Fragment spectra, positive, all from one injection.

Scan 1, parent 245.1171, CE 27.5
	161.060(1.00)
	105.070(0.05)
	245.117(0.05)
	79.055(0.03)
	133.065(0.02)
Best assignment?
The ion is C15H17O3+.
Peak assignments: m/z 245.117 C15H17O3+ (precursor); m/z 161.060 C10H9O2+ (C5H8O lost); m/z 105.070 C8H9+

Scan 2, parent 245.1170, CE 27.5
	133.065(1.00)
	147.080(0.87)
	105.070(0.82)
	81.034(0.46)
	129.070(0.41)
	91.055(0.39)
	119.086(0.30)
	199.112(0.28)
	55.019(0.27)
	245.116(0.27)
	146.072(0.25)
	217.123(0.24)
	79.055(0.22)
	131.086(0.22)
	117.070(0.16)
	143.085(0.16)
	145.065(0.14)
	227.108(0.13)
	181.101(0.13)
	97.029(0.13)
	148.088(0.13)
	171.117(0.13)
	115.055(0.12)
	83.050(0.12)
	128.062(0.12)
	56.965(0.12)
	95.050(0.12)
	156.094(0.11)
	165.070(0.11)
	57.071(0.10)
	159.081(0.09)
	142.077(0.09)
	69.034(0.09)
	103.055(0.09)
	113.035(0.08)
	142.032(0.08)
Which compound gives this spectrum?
The ion is C15H17O3+.
Peak assignments: m/z 245.116 C15H17O3+ (precursor); m/z 227.108 C15H15O2+ (H2O lost); m/z 217.123 C14H17O2+ (CO lost); m/z 199.112 C14H15O+ (CH2O2 lost); m/z 181.101 C14H13+ (CH2O2 + H2O lost); m/z 171.117 C13H15+ (C2H2O3 lost); m/z 165.070 C13H9+ (C2H8O3 lost); m/z 159.081 C11H11O+ (C4H6O2 lost); m/z 156.094 C12H12+•; m/z 148.088 C10H12O+•; m/z 147.080 C10H11O+ (C5H6O2 lost); m/z 146.072 C10H10O+•; m/z 145.065 C10H9O+; m/z 143.085 C11H11+; m/z 133.065 C9H9O+; m/z 131.086 C10H11+; m/z 129.070 C10H9+; m/z 128.062 C10H8+•; m/z 119.086 C9H11+; m/z 117.070 C9H9+; m/z 115.055 C9H7+; m/z 105.070 C8H9+; m/z 103.055 C8H7+; m/z 97.029 C5H5O2+; m/z 95.050 C6H7O+; m/z 91.055 C7H7+; m/z 83.050 C5H7O+; m/z 81.034 C5H5O+; m/z 79.055 C6H7+; m/z 69.034 C4H5O+; m/z 57.071 C4H9+; m/z 55.019 C3H3O+

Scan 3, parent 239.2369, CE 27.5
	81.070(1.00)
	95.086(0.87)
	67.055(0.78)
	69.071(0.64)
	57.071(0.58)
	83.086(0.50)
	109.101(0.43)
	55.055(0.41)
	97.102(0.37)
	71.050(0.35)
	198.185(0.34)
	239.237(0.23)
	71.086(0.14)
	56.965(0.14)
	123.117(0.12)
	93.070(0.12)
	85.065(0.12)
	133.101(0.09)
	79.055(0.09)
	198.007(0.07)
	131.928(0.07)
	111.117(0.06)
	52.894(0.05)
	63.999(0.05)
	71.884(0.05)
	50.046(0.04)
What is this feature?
The ion is C16H31O+.
Peak assignments: m/z 239.237 C16H31O+ (precursor); m/z 123.117 C9H15+; m/z 111.117 C8H15+; m/z 109.101 C8H13+; m/z 97.102 C7H13+; m/z 95.086 C7H11+; m/z 93.070 C7H9+; m/z 85.065 C5H9O+; m/z 83.086 C6H11+; m/z 81.070 C6H9+; m/z 79.055 C6H7+; m/z 71.086 C5H11+; m/z 71.050 C4H7O+; m/z 69.071 C5H9+; m/z 67.055 C5H7+; m/z 57.071 C4H9+; m/z 55.055 C4H7+

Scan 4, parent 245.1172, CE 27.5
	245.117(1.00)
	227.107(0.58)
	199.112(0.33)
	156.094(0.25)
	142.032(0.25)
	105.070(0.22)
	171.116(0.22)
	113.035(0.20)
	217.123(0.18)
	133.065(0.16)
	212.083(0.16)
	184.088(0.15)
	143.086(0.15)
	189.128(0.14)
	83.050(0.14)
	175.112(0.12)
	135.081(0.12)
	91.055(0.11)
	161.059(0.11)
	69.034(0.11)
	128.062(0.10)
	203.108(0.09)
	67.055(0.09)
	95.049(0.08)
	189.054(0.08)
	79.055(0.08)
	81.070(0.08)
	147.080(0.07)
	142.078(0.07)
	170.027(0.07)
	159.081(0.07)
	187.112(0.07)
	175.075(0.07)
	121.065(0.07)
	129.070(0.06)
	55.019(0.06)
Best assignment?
The ion is C15H17O3+.
Peak assignments: m/z 245.117 C15H17O3+ (precursor); m/z 227.107 C15H15O2+ (H2O lost); m/z 217.123 C14H17O2+ (CO lost); m/z 212.083 C14H12O2+•; m/z 203.108 C13H15O2+ (C2H2O lost); m/z 199.112 C14H15O+ (CH2O2 lost); m/z 189.128 C13H17O+ (C2O2 lost); m/z 187.112 C13H15O+ (C2H2O2 lost); m/z 184.088 C13H12O+•; m/z 175.112 C12H15O+ (C3H2O2 lost); m/z 175.075 C11H11O2+ (C4H6O lost); m/z 171.116 C13H15+ (C2H2O3 lost); m/z 161.059 C10H9O2+ (C5H8O lost); m/z 159.081 C11H11O+ (C4H6O2 lost); m/z 156.094 C12H12+•; m/z 147.080 C10H11O+ (C5H6O2 lost); m/z 143.086 C11H11+; m/z 142.078 C11H10+•; m/z 135.081 C9H11O+; m/z 133.065 C9H9O+; m/z 129.070 C10H9+; m/z 128.062 C10H8+•; m/z 121.065 C8H9O+; m/z 105.070 C8H9+; m/z 95.049 C6H7O+; m/z 91.055 C7H7+; m/z 83.050 C5H7O+; m/z 81.070 C6H9+; m/z 79.055 C6H7+; m/z 69.034 C4H5O+; m/z 67.055 C5H7+; m/z 55.019 C3H3O+

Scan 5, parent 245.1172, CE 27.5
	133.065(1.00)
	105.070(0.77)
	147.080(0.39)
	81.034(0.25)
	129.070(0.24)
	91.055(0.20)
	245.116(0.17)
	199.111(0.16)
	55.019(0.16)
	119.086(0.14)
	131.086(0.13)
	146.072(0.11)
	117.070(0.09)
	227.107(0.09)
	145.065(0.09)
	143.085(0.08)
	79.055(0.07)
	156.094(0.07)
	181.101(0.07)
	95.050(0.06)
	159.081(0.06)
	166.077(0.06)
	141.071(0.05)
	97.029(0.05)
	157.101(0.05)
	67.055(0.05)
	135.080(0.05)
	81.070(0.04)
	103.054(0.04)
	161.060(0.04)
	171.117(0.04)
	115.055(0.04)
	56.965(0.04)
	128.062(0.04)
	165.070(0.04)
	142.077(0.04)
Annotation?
The ion is C15H17O3+.
Peak assignments: m/z 245.116 C15H17O3+ (precursor); m/z 227.107 C15H15O2+ (H2O lost); m/z 181.101 C14H13+ (CH2O2 + H2O lost); m/z 171.117 C13H15+ (C2H2O3 lost); m/z 161.060 C10H9O2+ (C5H8O lost); m/z 159.081 C11H11O+ (C4H6O2 lost); m/z 157.101 C12H13+ (C3H4O3 lost); m/z 147.080 C10H11O+ (C5H6O2 lost); m/z 146.072 C10H10O+•; m/z 145.065 C10H9O+; m/z 143.085 C11H11+; m/z 141.071 C11H9+; m/z 135.080 C9H11O+; m/z 133.065 C9H9O+; m/z 131.086 C10H11+; m/z 129.070 C10H9+; m/z 119.086 C9H11+; m/z 117.070 C9H9+; m/z 105.070 C8H9+; m/z 103.054 C8H7+; m/z 97.029 C5H5O2+; m/z 95.050 C6H7O+; m/z 91.055 C7H7+; m/z 81.070 C6H9+; m/z 81.034 C5H5O+; m/z 79.055 C6H7+; m/z 67.055 C5H7+; m/z 55.019 C3H3O+

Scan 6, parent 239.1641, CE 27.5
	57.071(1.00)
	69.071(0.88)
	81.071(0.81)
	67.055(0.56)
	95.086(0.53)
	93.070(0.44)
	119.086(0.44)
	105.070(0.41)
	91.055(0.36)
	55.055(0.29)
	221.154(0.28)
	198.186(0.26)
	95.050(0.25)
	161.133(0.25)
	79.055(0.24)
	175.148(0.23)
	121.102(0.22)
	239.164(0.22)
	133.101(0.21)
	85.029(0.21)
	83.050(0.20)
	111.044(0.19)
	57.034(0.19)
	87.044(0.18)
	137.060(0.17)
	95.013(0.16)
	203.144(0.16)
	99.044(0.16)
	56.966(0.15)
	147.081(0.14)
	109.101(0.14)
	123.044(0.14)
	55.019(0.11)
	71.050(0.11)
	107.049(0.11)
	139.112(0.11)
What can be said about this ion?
The ion is C14H23O3+.
Peak assignments: m/z 239.164 C14H23O3+ (precursor); m/z 221.154 C14H21O2+ (H2O lost); m/z 203.144 C14H19O+ (2 H2O lost); m/z 175.148 C13H19+ (CH2O2 + H2O lost); m/z 161.133 C12H17+ (C2H6O3 lost); m/z 139.112 C9H15O+; m/z 137.060 C8H9O2+; m/z 133.101 C10H13+; m/z 123.044 C7H7O2+; m/z 121.102 C9H13+; m/z 119.086 C9H11+; m/z 111.044 C6H7O2+; m/z 109.101 C8H13+; m/z 107.049 C7H7O+; m/z 105.070 C8H9+; m/z 99.044 C5H7O2+; m/z 95.086 C7H11+; m/z 95.050 C6H7O+; m/z 95.013 C5H3O2+; m/z 93.070 C7H9+; m/z 91.055 C7H7+; m/z 87.044 C4H7O2+; m/z 85.029 C4H5O2+; m/z 83.050 C5H7O+; m/z 81.071 C6H9+; m/z 79.055 C6H7+; m/z 71.050 C4H7O+; m/z 69.071 C5H9+; m/z 67.055 C5H7+; m/z 57.071 C4H9+; m/z 57.034 C3H5O+; m/z 55.055 C4H7+; m/z 55.019 C3H3O+

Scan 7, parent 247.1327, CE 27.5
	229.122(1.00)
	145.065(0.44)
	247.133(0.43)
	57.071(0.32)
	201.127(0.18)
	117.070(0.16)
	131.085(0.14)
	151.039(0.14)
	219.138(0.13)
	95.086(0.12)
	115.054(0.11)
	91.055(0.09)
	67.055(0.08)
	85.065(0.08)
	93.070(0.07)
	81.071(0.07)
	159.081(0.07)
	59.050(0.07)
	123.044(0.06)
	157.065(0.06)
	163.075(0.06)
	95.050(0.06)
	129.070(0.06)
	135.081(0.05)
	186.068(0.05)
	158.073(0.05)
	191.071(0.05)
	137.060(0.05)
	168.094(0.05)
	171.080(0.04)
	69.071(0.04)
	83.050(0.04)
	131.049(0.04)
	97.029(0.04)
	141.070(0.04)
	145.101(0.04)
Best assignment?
The ion is C15H19O3+.
Peak assignments: m/z 247.133 C15H19O3+ (precursor); m/z 229.122 C15H17O2+ (H2O lost); m/z 219.138 C14H19O2+ (CO lost); m/z 201.127 C14H17O+ (CH2O2 lost); m/z 191.071 C11H11O3+ (C4H8 lost); m/z 171.080 C12H11O+ (C3H8O2 lost); m/z 163.075 C10H11O2+ (C5H8O lost); m/z 159.081 C11H11O+ (C4H8O2 lost); m/z 157.065 C11H9O+ (C4H10O2 lost); m/z 151.039 C8H7O3+ (C7H12 lost); m/z 145.065 C10H9O+; m/z 137.060 C8H9O2+; m/z 135.081 C9H11O+; m/z 131.085 C10H11+; m/z 131.049 C9H7O+; m/z 129.070 C10H9+; m/z 123.044 C7H7O2+; m/z 117.070 C9H9+; m/z 115.054 C9H7+; m/z 95.086 C7H11+; m/z 95.050 C6H7O+; m/z 93.070 C7H9+; m/z 91.055 C7H7+; m/z 85.065 C5H9O+; m/z 83.050 C5H7O+; m/z 81.071 C6H9+; m/z 69.071 C5H9+; m/z 67.055 C5H7+; m/z 59.050 C3H7O+; m/z 57.071 C4H9+

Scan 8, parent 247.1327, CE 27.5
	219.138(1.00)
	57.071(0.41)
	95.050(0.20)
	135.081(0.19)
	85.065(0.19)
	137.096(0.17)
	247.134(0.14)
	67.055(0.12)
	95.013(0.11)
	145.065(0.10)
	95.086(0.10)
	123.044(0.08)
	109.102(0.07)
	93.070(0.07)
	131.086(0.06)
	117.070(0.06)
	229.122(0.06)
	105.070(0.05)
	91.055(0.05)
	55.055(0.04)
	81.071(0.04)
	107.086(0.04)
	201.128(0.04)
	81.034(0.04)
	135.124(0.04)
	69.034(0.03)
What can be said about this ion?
The ion is C15H19O3+.
Peak assignments: m/z 247.134 C15H19O3+ (precursor); m/z 229.122 C15H17O2+ (H2O lost); m/z 219.138 C14H19O2+ (CO lost); m/z 201.128 C14H17O+ (CH2O2 lost); m/z 145.065 C10H9O+; m/z 137.096 C9H13O+; m/z 135.081 C9H11O+; m/z 131.086 C10H11+; m/z 123.044 C7H7O2+; m/z 117.070 C9H9+; m/z 109.102 C8H13+; m/z 107.086 C8H11+; m/z 105.070 C8H9+; m/z 95.086 C7H11+; m/z 95.050 C6H7O+; m/z 95.013 C5H3O2+; m/z 93.070 C7H9+; m/z 91.055 C7H7+; m/z 85.065 C5H9O+; m/z 81.071 C6H9+; m/z 81.034 C5H5O+; m/z 67.055 C5H7+; m/z 57.071 C4H9+; m/z 55.055 C4H7+

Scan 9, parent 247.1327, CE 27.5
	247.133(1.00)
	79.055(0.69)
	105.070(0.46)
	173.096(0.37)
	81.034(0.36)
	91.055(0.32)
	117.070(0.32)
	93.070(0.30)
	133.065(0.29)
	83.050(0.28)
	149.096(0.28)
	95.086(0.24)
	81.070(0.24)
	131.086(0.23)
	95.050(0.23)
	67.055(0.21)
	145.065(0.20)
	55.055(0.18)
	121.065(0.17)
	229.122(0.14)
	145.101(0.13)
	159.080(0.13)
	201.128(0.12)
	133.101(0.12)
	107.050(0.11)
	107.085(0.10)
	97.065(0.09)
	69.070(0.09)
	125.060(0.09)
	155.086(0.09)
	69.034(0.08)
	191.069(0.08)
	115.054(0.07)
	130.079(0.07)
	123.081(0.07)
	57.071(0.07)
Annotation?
The ion is C15H19O3+.
Peak assignments: m/z 247.133 C15H19O3+ (precursor); m/z 229.122 C15H17O2+ (H2O lost); m/z 201.128 C14H17O+ (CH2O2 lost); m/z 173.096 C12H13O+ (C3H6O2 lost); m/z 159.080 C11H11O+ (C4H8O2 lost); m/z 155.086 C12H11+ (C3H8O3 lost); m/z 149.096 C10H13O+ (C5H6O2 lost); m/z 145.101 C11H13+; m/z 145.065 C10H9O+; m/z 133.101 C10H13+; m/z 133.065 C9H9O+; m/z 131.086 C10H11+; m/z 125.060 C7H9O2+; m/z 123.081 C8H11O+; m/z 121.065 C8H9O+; m/z 117.070 C9H9+; m/z 115.054 C9H7+; m/z 107.085 C8H11+; m/z 107.050 C7H7O+; m/z 105.070 C8H9+; m/z 97.065 C6H9O+; m/z 95.086 C7H11+; m/z 95.050 C6H7O+; m/z 93.070 C7H9+; m/z 91.055 C7H7+; m/z 83.050 C5H7O+; m/z 81.070 C6H9+; m/z 81.034 C5H5O+; m/z 79.055 C6H7+; m/z 69.070 C5H9+; m/z 69.034 C4H5O+; m/z 67.055 C5H7+; m/z 57.071 C4H9+; m/z 55.055 C4H7+

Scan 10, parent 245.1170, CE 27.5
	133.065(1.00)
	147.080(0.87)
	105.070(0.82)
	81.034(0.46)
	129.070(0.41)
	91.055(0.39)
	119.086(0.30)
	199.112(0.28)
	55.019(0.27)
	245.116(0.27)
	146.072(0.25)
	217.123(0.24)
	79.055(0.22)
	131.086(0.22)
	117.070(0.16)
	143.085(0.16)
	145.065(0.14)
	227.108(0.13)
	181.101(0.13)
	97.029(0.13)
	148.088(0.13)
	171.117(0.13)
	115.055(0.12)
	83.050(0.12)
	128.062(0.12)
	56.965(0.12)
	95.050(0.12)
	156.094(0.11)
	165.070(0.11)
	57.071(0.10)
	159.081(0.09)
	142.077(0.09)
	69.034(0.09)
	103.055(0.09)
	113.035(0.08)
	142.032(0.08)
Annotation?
The ion is C15H17O3+.
Peak assignments: m/z 245.116 C15H17O3+ (precursor); m/z 227.108 C15H15O2+ (H2O lost); m/z 217.123 C14H17O2+ (CO lost); m/z 199.112 C14H15O+ (CH2O2 lost); m/z 181.101 C14H13+ (CH2O2 + H2O lost); m/z 171.117 C13H15+ (C2H2O3 lost); m/z 165.070 C13H9+ (C2H8O3 lost); m/z 159.081 C11H11O+ (C4H6O2 lost); m/z 156.094 C12H12+•; m/z 148.088 C10H12O+•; m/z 147.080 C10H11O+ (C5H6O2 lost); m/z 146.072 C10H10O+•; m/z 145.065 C10H9O+; m/z 143.085 C11H11+; m/z 133.065 C9H9O+; m/z 131.086 C10H11+; m/z 129.070 C10H9+; m/z 128.062 C10H8+•; m/z 119.086 C9H11+; m/z 117.070 C9H9+; m/z 115.055 C9H7+; m/z 105.070 C8H9+; m/z 103.055 C8H7+; m/z 97.029 C5H5O2+; m/z 95.050 C6H7O+; m/z 91.055 C7H7+; m/z 83.050 C5H7O+; m/z 81.034 C5H5O+; m/z 79.055 C6H7+; m/z 69.034 C4H5O+; m/z 57.071 C4H9+; m/z 55.019 C3H3O+

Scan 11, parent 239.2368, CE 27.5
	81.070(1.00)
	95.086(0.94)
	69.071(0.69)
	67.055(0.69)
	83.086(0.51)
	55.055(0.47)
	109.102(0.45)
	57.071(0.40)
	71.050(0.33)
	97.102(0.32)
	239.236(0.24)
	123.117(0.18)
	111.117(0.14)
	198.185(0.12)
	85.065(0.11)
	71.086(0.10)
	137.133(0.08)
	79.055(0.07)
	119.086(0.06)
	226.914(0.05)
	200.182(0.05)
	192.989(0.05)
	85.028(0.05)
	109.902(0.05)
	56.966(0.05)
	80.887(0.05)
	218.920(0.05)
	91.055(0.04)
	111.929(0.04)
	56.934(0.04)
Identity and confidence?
The ion is C16H31O+.
Peak assignments: m/z 239.236 C16H31O+ (precursor); m/z 137.133 C10H17+; m/z 123.117 C9H15+; m/z 111.117 C8H15+; m/z 109.102 C8H13+; m/z 97.102 C7H13+; m/z 95.086 C7H11+; m/z 85.065 C5H9O+; m/z 83.086 C6H11+; m/z 81.070 C6H9+; m/z 79.055 C6H7+; m/z 71.086 C5H11+; m/z 71.050 C4H7O+; m/z 69.071 C5H9+; m/z 67.055 C5H7+; m/z 57.071 C4H9+; m/z 55.055 C4H7+

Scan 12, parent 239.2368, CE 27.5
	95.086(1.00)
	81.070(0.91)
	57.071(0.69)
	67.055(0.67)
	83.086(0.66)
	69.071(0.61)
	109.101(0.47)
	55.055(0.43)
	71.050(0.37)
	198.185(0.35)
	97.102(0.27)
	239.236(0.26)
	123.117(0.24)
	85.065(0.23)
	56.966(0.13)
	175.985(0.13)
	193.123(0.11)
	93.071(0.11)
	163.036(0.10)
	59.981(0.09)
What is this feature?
The ion is C16H31O+. Class: Fatty Acyls.
Peak assignments: m/z 239.236 C16H31O+ (precursor); m/z 123.117 C9H15+; m/z 109.101 C8H13+; m/z 97.102 C7H13+; m/z 95.086 C7H11+; m/z 93.071 C7H9+; m/z 85.065 C5H9O+; m/z 83.086 C6H11+; m/z 81.070 C6H9+; m/z 71.050 C4H7O+; m/z 69.071 C5H9+; m/z 67.055 C5H7+; m/z 57.071 C4H9+; m/z 55.055 C4H7+

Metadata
Source given for the study: Ginkgo biloba
Acquired on: Q Exactive
Study: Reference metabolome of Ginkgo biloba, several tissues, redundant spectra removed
